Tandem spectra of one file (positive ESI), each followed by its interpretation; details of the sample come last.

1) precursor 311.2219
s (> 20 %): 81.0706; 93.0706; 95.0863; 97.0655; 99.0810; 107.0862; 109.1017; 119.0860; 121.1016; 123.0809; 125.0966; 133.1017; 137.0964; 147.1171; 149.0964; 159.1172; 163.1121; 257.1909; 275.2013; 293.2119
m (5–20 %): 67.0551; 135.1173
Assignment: Ion formula C18H31O4+; adduct and structure open. (p = 1.00). tR 826 s.
Peak assignments: 293.2119 = C18H29O3+ (H2O lost) | 275.2013 = C18H27O2+ (2 H2O lost) | 257.1909 = C18H25O+ (3 H2O lost) | 163.1121 = C11H15O+ | 159.1172 = C12H15+ | 149.0964 = C10H13O+ | 147.1171 = C11H15+ | 137.0964 = C9H13O+ | 135.1173 = C10H15+ | 133.1017 = C10H13+ | 125.0966 = C8H13O+ | 123.0809 = C8H11O+ | 121.1016 = C9H13+ | 119.0860 = C9H11+ | 109.1017 = C8H13+ | 107.0862 = C8H11+ | 99.0810 = C6H11O+ | 97.0655 = C6H9O+ | 95.0863 = C7H11+ | 93.0706 = C7H9+ | 81.0706 = C6H9+ | 67.0551 = C5H7+

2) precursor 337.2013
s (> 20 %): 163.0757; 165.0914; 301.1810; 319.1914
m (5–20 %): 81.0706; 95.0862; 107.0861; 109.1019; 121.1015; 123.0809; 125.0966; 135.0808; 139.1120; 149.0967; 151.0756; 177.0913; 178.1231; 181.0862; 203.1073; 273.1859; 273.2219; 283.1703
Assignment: Ion formula C19H29O5+; adduct and structure open. (p = 1.00). tR 826 s.
Peak assignments: 319.1914 = C19H27O4+ (H2O lost) | 301.1810 = C19H25O3+ (2 H2O lost) | 283.1703 = C19H23O2+ (3 H2O lost) | 273.1859 = C18H25O2+ (CH2O2 + H2O lost) | 203.1073 = C13H15O2+ | 181.0862 = C10H13O3+ | 177.0913 = C11H13O2+ | 165.0914 = C10H13O2+ | 163.0757 = C10H11O2+ | 151.0756 = C9H11O2+ | 149.0967 = C10H13O+ | 139.1120 = C9H15O+ | 135.0808 = C9H11O+ | 125.0966 = C8H13O+ | 123.0809 = C8H11O+ | 121.1015 = C9H13+ | 109.1019 = C8H13+ | 107.0861 = C8H11+ | 95.0862 = C7H11+ | 81.0706 = C6H9+

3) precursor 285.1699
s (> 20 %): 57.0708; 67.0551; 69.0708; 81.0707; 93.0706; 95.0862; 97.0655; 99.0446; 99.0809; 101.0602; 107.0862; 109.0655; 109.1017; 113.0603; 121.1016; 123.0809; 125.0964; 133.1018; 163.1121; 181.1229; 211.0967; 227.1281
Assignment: Likely formula C15H24O5 ([M+H]+, ion C15H25O5+). (p = 0.79). tR 826 s.
Peak assignments: 227.1281 = C12H19O4+ (C3H6O lost) | 211.0967 = C11H15O4+ (C4H10O lost) | 181.1229 = C11H17O2+ | 163.1121 = C11H15O+ | 133.1018 = C10H13+ | 125.0964 = C8H13O+ | 123.0809 = C8H11O+ | 121.1016 = C9H13+ | 113.0603 = C6H9O2+ | 109.1017 = C8H13+ | 109.0655 = C7H9O+ | 107.0862 = C8H11+ | 101.0602 = C5H9O2+ | 99.0809 = C6H11O+ | 99.0446 = C5H7O2+ | 97.0655 = C6H9O+ | 95.0862 = C7H11+ | 93.0706 = C7H9+ | 81.0707 = C6H9+ | 69.0708 = C5H9+ | 67.0551 = C5H7+ | 57.0708 = C4H9+
Possible structures for C15H24O5 [M+H]+ (probability): Dihydroartemisinin, CC1CCC2C(C)C(O)OC3OC4(C)CCC1C32OO4, p=0.17 | CC1CCC2C(C)CCC3C(C)C(=O)OC(O1)C23OO, p=0.13 | CC1CCC2C(C)C(O)OC3OCC4(C)CC1C32OO4, p=0.08 | CC1C(O)OC2OC3(C)CCC4(C)CCCC1C24OO3, p=0.05 | CC1CCC2C(C)(O)COC3OC4(C)CCC1C32OO4, p=0.04 | something else, p=0.53

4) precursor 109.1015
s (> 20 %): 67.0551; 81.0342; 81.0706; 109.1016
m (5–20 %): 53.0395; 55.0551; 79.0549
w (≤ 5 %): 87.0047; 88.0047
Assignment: Ion formula C8H13+; adduct and structure open. (p = 1.00). tR 826 s.
Peak assignments: 109.1016 = C8H13+ (precursor) | 81.0706 = C6H9+ (C2H4 lost) | 79.0549 = C6H7+ (C2H6 lost) | 67.0551 = C5H7+ (C3H6 lost) | 55.0551 = C4H7+ (C4H6 lost) | 53.0395 = C4H5+ (C4H8 lost)

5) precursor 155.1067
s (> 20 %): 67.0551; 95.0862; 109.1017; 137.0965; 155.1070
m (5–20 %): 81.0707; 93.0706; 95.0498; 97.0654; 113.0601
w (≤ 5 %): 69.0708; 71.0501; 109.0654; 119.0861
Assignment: Likely formula C9H14O2 ([M+H]+, ion C9H15O2+). (p = 0.82). tR 827 s.
Peak assignments: 155.1070 = C9H15O2+ (precursor) | 137.0965 = C9H13O+ (H2O lost) | 113.0601 = C6H9O2+ (C3H6 lost) | 109.1017 = C8H13+ (CH2O2 lost) | 109.0654 = C7H9O+ (C2H6O lost) | 97.0654 = C6H9O+ (C3H6O lost) | 95.0862 = C7H11+ (C2H4O2 lost) | 95.0498 = C6H7O+ (C3H8O lost) | 93.0706 = C7H9+ (C2H6O2 lost) | 81.0707 = C6H9+ (C3H6O2 lost) | 71.0501 = C4H7O+ (C5H8O lost) | 67.0551 = C5H7+ (C4H8O2 lost)
Possible structures for C9H14O2 [M+H]+ (probability): 5-pent-1-enyloxolan-2-one, CCCC=CC1CCC(=O)O1, p=0.21 | something else, p=0.79

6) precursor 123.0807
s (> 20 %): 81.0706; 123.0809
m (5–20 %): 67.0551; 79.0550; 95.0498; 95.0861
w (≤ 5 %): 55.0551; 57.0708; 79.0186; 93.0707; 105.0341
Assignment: Ion formula C8H11O+; adduct and structure open. (p = 1.00). tR 827 s.
Peak assignments: 123.0809 = C8H11O+ (precursor) | 95.0861 = C7H11+ (CO lost) | 95.0498 = C6H7O+ (C2H4 lost) | 93.0707 = C7H9+ (CH2O lost) | 81.0706 = C6H9+ (C2H2O lost) | 79.0550 = C6H7+ (C2H4O lost) | 79.0186 = C5H3O+ (C3H8 lost) | 67.0551 = C5H7+ (C3H4O lost) | 57.0708 = C4H9+ (C4H2O lost) | 55.0551 = C4H7+ (C4H4O lost)

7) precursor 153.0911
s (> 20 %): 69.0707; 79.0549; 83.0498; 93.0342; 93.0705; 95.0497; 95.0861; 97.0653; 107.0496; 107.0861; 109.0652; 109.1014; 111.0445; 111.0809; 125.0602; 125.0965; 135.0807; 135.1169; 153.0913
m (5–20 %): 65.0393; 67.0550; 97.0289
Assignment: Ion formula C9H13O2+; adduct and structure open. Possibly formed in the source. (p = 1.00). tR 828 s.
Peak assignments: 153.0913 = C9H13O2+ (precursor) | 135.0807 = C9H11O+ (H2O lost) | 125.0965 = C8H13O+ (CO lost) | 125.0602 = C7H9O2+ (C2H4 lost) | 111.0809 = C7H11O+ (C2H2O lost) | 111.0445 = C6H7O2+ (C3H6 lost) | 109.1014 = C8H13+ (CO2 lost) | 109.0652 = C7H9O+ (C2H4O lost) | 107.0861 = C8H11+ (CH2O2 lost) | 107.0496 = C7H7O+ (C2H6O lost) | 97.0653 = C6H9O+ (C3H4O lost) | 97.0289 = C5H5O2+ (C4H8 lost) | 95.0861 = C7H11+ (C2H2O2 lost) | 95.0497 = C6H7O+ (C3H6O lost) | 93.0705 = C7H9+ (C2H4O2 lost) | 93.0342 = C6H5O+ (C3H8O lost) | 83.0498 = C5H7O+ (C4H6O lost) | 79.0549 = C6H7+ (C3H6O2 lost) | 69.0707 = C5H9+ (C4H4O2 lost) | 67.0550 = C5H7+ (C4H6O2 lost) | 65.0393 = C5H5+ (C4H8O2 lost)

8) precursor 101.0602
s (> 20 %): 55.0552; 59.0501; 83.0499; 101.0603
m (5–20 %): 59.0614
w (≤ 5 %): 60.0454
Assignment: Ion formula C5H9O2+; adduct and structure open. Class: Lactones. (p = 1.00). tR 829 s.
Peak assignments: 101.0603 = C5H9O2+ (precursor) | 83.0499 = C5H7O+ (H2O lost) | 59.0501 = C3H7O+ (C2H2O lost) | 55.0552 = C4H7+ (CH2O2 lost)

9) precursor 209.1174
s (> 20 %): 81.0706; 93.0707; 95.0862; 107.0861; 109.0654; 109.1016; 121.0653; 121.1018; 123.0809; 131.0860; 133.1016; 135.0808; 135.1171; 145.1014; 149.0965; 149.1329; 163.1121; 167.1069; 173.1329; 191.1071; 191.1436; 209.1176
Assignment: Ion formula C12H17O3+; adduct and structure open. (p = 0.99). tR 830 s.
Peak assignments: 209.1176 = C12H17O3+ (precursor) | 191.1071 = C12H15O2+ (H2O lost) | 167.1069 = C10H15O2+ (C2H2O lost) | 163.1121 = C11H15O+ (CH2O2 lost) | 149.0965 = C10H13O+ (C2H4O2 lost) | 145.1014 = C11H13+ (CH2O2 + H2O lost) | 135.1171 = C10H15+ (C2H2O3 lost) | 135.0808 = C9H11O+ (C3H6O2 lost) | 133.1016 = C10H13+ (C2H4O3 lost) | 131.0860 = C10H11+ (C2H6O3 lost) | 123.0809 = C8H11O+ (C4H6O2 lost) | 121.1018 = C9H13+ (C3H4O3 lost) | 121.0653 = C8H9O+ (C4H8O2 lost) | 109.1016 = C8H13+ | 109.0654 = C7H9O+ | 107.0861 = C8H11+ | 95.0862 = C7H11+ | 93.0707 = C7H9+ | 81.0706 = C6H9+

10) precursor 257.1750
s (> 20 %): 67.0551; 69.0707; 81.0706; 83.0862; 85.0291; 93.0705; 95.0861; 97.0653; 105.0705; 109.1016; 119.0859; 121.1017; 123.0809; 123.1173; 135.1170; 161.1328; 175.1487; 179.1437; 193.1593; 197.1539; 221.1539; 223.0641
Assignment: Ion formula C14H25O4+; adduct and structure open. (p = 1.00). tR 830 s.
Peak assignments: 221.1539 = C14H21O2+ (2 H2O lost) | 197.1539 = C12H21O2+ (C2H4O2 lost) | 193.1593 = C13H21O+ (CH2O2 + H2O lost) | 179.1437 = C12H19O+ (C2H6O3 lost) | 175.1487 = C13H19+ (CH6O4 lost) | 161.1328 = C12H17+ (C2H8O4 lost) | 135.1170 = C10H15+ | 123.1173 = C9H15+ | 123.0809 = C8H11O+ | 121.1017 = C9H13+ | 119.0859 = C9H11+ | 109.1016 = C8H13+ | 105.0705 = C8H9+ | 97.0653 = C6H9O+ | 95.0861 = C7H11+ | 93.0705 = C7H9+ | 85.0291 = C4H5O2+ | 83.0862 = C6H11+ | 81.0706 = C6H9+ | 69.0707 = C5H9+ | 67.0551 = C5H7+

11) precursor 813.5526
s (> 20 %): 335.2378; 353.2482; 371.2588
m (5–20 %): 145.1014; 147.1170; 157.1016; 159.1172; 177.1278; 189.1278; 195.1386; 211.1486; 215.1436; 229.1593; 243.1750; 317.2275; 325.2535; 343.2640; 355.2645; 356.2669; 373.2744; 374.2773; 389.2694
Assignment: Ion formula C48H77O10+; adduct and structure open. (p = 0.92). tR 830 s.
Peak assignments: 389.2694 = C24H37O4+ | 373.2744 = C24H37O3+ | 371.2588 = C24H35O3+ | 355.2645 = C24H35O2+ | 353.2482 = C24H33O2+ | 343.2640 = C23H35O2+ | 335.2378 = C24H31O+ | 325.2535 = C23H33O+ | 317.2275 = C24H29+ | 243.1750 = C17H23O+ | 229.1593 = C16H21O+ | 215.1436 = C15H19O+ | 211.1486 = C16H19+ | 195.1386 = C12H19O2+ | 189.1278 = C13H17O+ | 177.1278 = C12H17O+ | 159.1172 = C12H15+ | 157.1016 = C12H13+ | 147.1170 = C11H15+ | 145.1014 = C11H13+
Possible structures for C24H38O5 [2M+H]+ (probability): CC(CCC(=O)O)C1CCC2C3C(O)C(=O)C4CC(O)CCC4(C)C3CCC12C, p=0.14 | something else, p=0.86

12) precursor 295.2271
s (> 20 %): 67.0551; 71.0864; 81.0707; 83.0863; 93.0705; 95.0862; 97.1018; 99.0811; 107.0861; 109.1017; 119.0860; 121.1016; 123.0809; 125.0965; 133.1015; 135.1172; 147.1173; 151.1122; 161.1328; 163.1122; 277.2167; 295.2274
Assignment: Ion formula C18H31O3+; adduct and structure open. (p = 1.00). tR 831 s.
Peak assignments: 295.2274 = C18H31O3+ (precursor) | 277.2167 = C18H29O2+ (H2O lost) | 163.1122 = C11H15O+ | 161.1328 = C12H17+ | 151.1122 = C10H15O+ | 147.1173 = C11H15+ | 135.1172 = C10H15+ | 133.1015 = C10H13+ | 125.0965 = C8H13O+ | 123.0809 = C8H11O+ | 121.1016 = C9H13+ | 119.0860 = C9H11+ | 109.1017 = C8H13+ | 107.0861 = C8H11+ | 99.0811 = C6H11O+ | 97.1018 = C7H13+ | 95.0862 = C7H11+ | 93.0705 = C7H9+ | 83.0863 = C6H11+ | 81.0707 = C6H9+ | 71.0864 = C5H11+ | 67.0551 = C5H7+

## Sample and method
Organism: Mus musculus
Mass spectrometer: Q-Exactive
Preparation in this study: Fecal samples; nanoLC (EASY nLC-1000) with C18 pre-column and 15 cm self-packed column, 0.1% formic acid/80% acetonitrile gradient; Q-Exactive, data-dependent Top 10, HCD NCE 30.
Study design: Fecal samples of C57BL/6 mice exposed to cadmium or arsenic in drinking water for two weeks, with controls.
Sample: material: feces; method: nanoLC Q-Exactive positive DDA; medium: drinking water; strain: C57BL/6; time: 2 weeks exposure
Study: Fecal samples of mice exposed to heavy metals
